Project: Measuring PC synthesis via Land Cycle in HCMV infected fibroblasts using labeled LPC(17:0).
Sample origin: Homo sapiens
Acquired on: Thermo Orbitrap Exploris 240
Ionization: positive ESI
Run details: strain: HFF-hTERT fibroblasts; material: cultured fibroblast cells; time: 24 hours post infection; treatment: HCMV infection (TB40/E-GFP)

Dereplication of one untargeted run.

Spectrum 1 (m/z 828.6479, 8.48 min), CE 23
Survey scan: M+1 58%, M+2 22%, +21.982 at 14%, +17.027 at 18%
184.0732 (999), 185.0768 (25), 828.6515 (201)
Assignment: Ion C47H91NO8P+, likely [M+H]+ of C47H90NO8P; structure open. Class: Glycerophospholipids. Estimated probability 0.98.

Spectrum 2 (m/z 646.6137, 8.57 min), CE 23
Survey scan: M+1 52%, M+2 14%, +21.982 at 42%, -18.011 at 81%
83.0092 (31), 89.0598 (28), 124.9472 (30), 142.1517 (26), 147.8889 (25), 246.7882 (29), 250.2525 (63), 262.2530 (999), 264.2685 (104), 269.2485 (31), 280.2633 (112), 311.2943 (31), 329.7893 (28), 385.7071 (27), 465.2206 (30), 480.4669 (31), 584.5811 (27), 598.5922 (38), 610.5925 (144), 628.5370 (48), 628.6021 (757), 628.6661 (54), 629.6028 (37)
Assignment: Ion C42H80NO3+, likely [M+H]+ of C42H79NO3; structure open. Class: Sphingolipids. Estimated probability 0.95.

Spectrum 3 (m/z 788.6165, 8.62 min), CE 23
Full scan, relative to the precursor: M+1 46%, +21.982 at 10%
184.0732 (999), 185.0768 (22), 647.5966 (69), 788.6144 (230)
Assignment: Composition C44H87NO8P+; not identified further. Class: Glycerophospholipids. Estimated probability 0.92.

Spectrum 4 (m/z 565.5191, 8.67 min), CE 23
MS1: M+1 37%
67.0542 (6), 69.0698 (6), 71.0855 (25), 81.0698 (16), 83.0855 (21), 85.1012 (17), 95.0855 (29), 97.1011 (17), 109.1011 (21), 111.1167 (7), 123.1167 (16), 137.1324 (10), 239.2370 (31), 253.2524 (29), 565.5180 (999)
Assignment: Composition C36H69O4+; not identified further. Class: Glycerolipids. Estimated probability 0.99.

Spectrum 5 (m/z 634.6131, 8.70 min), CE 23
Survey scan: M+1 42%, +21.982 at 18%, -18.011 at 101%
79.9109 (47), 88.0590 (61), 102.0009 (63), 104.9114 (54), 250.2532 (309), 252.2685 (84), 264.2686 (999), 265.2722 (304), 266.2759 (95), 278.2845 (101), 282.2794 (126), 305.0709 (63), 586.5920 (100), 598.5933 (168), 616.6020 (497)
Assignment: ceramide; Cer 41:2;O2; C41H79NO3; [M+H]+.

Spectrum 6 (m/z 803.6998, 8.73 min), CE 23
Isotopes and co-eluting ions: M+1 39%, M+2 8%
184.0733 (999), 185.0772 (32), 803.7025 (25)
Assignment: Ion C46H96N2O6P+, likely [M+H]+ of C46H95N2O6P; structure open. Class: Sphingolipids. Estimated probability 0.93.

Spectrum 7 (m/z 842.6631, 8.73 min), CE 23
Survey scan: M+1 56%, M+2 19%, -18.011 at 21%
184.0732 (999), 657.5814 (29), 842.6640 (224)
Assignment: Ion C48H93NO8P+, likely [M+H]+ of C48H92NO8P; structure open. Class: Glycerophospholipids. Estimated probability 0.91.

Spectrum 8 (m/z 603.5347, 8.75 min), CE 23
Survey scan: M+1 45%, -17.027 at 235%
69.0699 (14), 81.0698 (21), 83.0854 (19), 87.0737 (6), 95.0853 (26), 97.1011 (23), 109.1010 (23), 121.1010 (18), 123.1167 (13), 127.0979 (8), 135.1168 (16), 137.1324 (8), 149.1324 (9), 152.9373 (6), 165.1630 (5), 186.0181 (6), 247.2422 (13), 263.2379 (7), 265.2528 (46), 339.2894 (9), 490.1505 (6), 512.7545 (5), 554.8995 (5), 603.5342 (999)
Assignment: Ion C39H71O4+, likely [M+H-H2O]+ of C39H72O5; structure open. Class: Glycerolipids. Estimated probability 0.97.
